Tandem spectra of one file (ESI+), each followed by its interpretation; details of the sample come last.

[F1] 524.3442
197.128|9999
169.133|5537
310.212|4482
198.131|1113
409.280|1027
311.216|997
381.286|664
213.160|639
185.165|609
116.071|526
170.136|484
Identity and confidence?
Likely formula C26H45N5O6 ([M+H]+, ion C26H46N5O6+). Class: Polypeptides. (p = 0.97). Retention time: 235 s.
Peak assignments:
  409.280 C21H37N4O4+
  381.286 C20H37N4O3+
  310.212 C16H28N3O3+
  213.160 C11H21N2O2+
  197.128 C10H17N2O2+
  185.165 C10H21N2O+
  169.133 C9H17N2O+
  116.071 C5H10NO2+
Candidates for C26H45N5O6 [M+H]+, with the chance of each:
  CC(C)CC(NC(=O)C(N)C(C)C)C(=O)N1CCCC1C(=O)NC(C(=O)N1CCCC1C(=O)O)C(C)C, p=0.45
  CCC(C)C(NC(=O)C(N)C(C)C)C(=O)N1CCCC1C(=O)NC(C(=O)N1CCCC1C(=O)O)C(C)C (in silico), p=0.05
  other, p=0.50

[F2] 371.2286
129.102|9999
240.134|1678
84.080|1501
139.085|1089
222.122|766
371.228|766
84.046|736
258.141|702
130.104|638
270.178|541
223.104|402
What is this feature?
Composition C17H31N4O5+; not identified further. (p = 1.00). Retention time: 170 s.
Peak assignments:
  371.228 C17H31N4O5+ precursor
  240.134 C11H18N3O3+
  223.104 C6H15N4O5+
  129.102 C6H13N2O+
  84.080 C5H10N+
Candidates, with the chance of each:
  Glu-Lys-Leu, CC(C)CC(NC(=O)C(CCCCN)NC(=O)C(N)CCC(=O)O)C(=O)O as [M+H-H2O]+, p=0.06
  CC(C)CC(NC(=O)C(CCCCN)NC(=O)C1CCC(=O)N1)C(=O)O as [M+H]+ (in silico), p=0.04
  Glu-Lys-Ile, CCC(C)C(NC(=O)C(CCCCN)NC(=O)C(N)CCC(=O)O)C(=O)O as [M+H-H2O]+, p=0.04
  other, p=0.86

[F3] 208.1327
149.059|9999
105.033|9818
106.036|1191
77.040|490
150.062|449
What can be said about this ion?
Likely formula C12H18NO2 ([M]+, ion C12H18NO2+). Class: Benzene and substituted derivatives. (p = 0.92). Retention time: 131 s.
Peak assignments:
  149.059 C9H9O2+
  105.033 C7H5O+
Candidates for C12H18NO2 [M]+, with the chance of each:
  Benzoylcholine, C[N+](C)(C)CCOC(=O)c1ccccc1, p=0.33
  other, p=0.67

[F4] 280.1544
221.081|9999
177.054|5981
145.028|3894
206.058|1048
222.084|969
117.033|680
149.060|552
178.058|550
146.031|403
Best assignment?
Composition C15H22NO4+; not identified further. (p = 1.00). Retention time: 193 s.
Peak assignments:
  221.081 C12H13O4+
  206.058 C11H10O4+•
  177.054 C10H9O3+
  149.060 C9H9O2+
  145.028 C9H5O2+
  117.033 C8H5O+

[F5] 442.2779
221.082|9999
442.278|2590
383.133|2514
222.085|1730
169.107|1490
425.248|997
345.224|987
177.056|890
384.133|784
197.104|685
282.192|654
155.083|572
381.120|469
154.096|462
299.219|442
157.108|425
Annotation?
Likely formula C19H35N7O5 ([M+H]+, ion C19H36N7O5+). (p = 0.96). Retention time: 169 s.
Peak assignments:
  442.278 C19H36N7O5+ precursor
  345.224 C14H29N6O4+
  299.219 C13H27N6O2+
  282.192 C13H24N5O2+
  221.082 C13H9N4+
  197.104 C8H13N4O2+
  157.108 C6H13N4O+
  154.096 C7H12N3O+
Candidates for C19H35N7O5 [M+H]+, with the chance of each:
  CCC(C)C(NC(=O)CNC(=O)C(N)CCCNC(=N)N)C(=O)N1CCCC1C(=O)O (in silico), p=0.07
  CC(C)CC(NC(=O)CNC(=O)C(N)CCCNC(=N)N)C(=O)N1CCCC1C(=O)O (in silico), p=0.03
  other, p=0.90

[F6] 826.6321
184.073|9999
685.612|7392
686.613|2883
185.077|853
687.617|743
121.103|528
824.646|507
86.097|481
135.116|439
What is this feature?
Composition C47H89NO8P+; not identified further. Class: Glycerophospholipids. (p = 0.99). Retention time: 536 s.
Peak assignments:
  685.612 C45H81O4+
  184.073 C5H15NO4P+
  135.116 C10H15+
  86.097 C5H12N+

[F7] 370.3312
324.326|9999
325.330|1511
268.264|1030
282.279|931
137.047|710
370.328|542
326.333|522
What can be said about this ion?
Likely formula C22H43NO3 ([M+H]+, ion C22H44NO3+). (p = 0.97). Retention time: 449 s.
Peak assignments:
  370.328 C22H44NO3+ precursor
  324.326 C21H42NO+
  282.279 C18H36NO+

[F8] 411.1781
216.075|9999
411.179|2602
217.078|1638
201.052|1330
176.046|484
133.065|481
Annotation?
Likely formula C22H28O6 ([M+Na]+, ion C22H28NaO6+). (p = 0.98). Retention time: 404 s.
Peak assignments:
  411.179 C22H28NaO6+ precursor
  216.075 C11H13NaO3+•
  201.052 C10H10NaO3+
  133.065 C9H9O+
Candidates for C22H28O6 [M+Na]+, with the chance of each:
  C=CCc1cc(OC)c(OC(C)C(O)c2ccc(OC)c(OC)c2)c(OC)c1, p=0.30
  C=CCc1cc(OC)c(OC(C)C(OC)c2ccc(O)c(OC)c2)c(OC)c1, p=0.19
  other, p=0.51

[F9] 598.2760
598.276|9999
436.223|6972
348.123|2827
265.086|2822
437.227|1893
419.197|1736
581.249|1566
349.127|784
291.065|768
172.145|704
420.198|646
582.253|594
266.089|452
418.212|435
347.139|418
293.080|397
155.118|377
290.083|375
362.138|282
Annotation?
Likely formula C31H39N3O9 ([M+H]+, ion C31H40N3O9+). Class: Organooxygen compounds. (p = 0.97). Retention time: 187 s.
Peak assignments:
  598.276 C31H40N3O9+ precursor
  581.249 C31H37N2O9+
  436.223 C25H30N3O4+
  419.197 C25H27N2O4+
  418.212 C25H28N3O3+
  362.138 C22H20NO4+
  348.123 C21H18NO4+
  347.139 C21H19N2O3+
  293.080 C18H13O4+
  291.065 C18H11O4+
  265.086 C17H13O3+
  172.145 C8H18N3O+
  155.118 C8H15N2O+
Candidates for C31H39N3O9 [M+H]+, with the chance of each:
  O=C1C=Cc2ccc(OC3OC(CO)C(O)C(O)C3O)c(c2)Oc2ccc(cc2)C=CC(=O)NCCCNCCCCN1, p=0.46
  O=C1C=Cc2ccc(cc2)Oc2cc(ccc2OC2OC(CO)C(O)C(O)C2O)C=CC(=O)NCCCNCCCCN1 (in silico), p=0.06
  other, p=0.48

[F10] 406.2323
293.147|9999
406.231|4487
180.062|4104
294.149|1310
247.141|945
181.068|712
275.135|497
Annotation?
Likely formula C19H33N3O5 ([M+Na]+, ion C19H33N3NaO5+). (p = 0.97). Retention time: 267 s.
Peak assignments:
  406.231 C19H33N3NaO5+ precursor
  293.147 C13H22N2NaO4+
  247.141 C12H20N2NaO2+
  180.062 C4H10N3O5+

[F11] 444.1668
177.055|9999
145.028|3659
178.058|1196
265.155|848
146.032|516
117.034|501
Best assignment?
Composition C23H26NO8+; not identified further. Class: Cinnamic acids and derivatives. (p = 0.91). Retention time: 278 s.
Peak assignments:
  177.055 C10H9O3+
  145.028 C9H5O2+
  117.034 C8H5O+

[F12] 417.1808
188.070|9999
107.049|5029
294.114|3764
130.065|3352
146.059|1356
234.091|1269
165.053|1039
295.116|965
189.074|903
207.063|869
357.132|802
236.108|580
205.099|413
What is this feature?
Likely formula C25H24N2O4 ([M+H]+, ion C25H25N2O4+). (p = 0.98). Retention time: 266 s.
Peak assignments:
  294.114 C21H14N2+•
  234.091 C16H12NO+
  188.070 C11H10NO2+
  146.059 C9H8NO+
  130.065 C9H8N+
  107.049 C7H7O+

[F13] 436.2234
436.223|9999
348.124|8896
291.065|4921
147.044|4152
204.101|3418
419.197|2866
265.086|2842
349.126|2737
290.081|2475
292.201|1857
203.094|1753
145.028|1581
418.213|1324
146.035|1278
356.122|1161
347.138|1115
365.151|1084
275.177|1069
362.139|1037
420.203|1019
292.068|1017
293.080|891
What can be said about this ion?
Likely formula C25H29N3O4 ([M+H]+, ion C25H30N3O4+). (p = 0.83). Retention time: 232 s.
Peak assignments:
  436.223 C25H30N3O4+ precursor
  419.197 C25H27N2O4+
  418.213 C25H28N3O3+
  362.139 C22H20NO4+
  348.124 C21H18NO4+
  347.138 C21H19N2O3+
  293.080 C18H13O4+
  291.065 C18H11O4+
  290.081 C18H12NO3+
  265.086 C17H13O3+
  204.101 C12H14NO2+
  203.094 C12H13NO2+•
  147.044 C9H7O2+
  146.035 C7H4N3O+
  145.028 C9H5O2+
Candidates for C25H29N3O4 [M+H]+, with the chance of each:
  Cadabicine, O=C1C=Cc2ccc(O)c(c2)Oc2ccc(cc2)C=CC(=O)NCCCNCCCCN1, p=0.18
  O=C1C=Cc2ccc(cc2)Oc2cc(ccc2O)C=CC(=O)NCCCNCCCCN1 (in silico), p=0.08
  other, p=0.74

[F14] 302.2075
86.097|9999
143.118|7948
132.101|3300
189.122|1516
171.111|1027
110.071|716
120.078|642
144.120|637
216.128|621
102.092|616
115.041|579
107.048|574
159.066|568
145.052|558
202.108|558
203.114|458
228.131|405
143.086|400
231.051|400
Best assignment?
Likely formula C14H27N3O4 ([M+H]+, ion C14H28N3O4+). (p = 0.99). Retention time: 218 s.
Peak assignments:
  159.066 C7H11O4+
  143.118 C7H15N2O+
  143.086 C11H11+
  132.101 C6H14NO2+
  110.071 C5H8N3+
  102.092 C5H12NO+
  86.097 C5H12N+

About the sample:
Source given for the study: food metagenome
Mass spectrometer: maXis
Study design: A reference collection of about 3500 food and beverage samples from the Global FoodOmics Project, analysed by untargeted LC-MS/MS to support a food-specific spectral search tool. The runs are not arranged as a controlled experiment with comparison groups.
Material: food and beverage
Extract: ethanol
Method: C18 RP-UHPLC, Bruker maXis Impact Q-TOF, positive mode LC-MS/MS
Study: Global Foodomics dataset 3500
MassIVE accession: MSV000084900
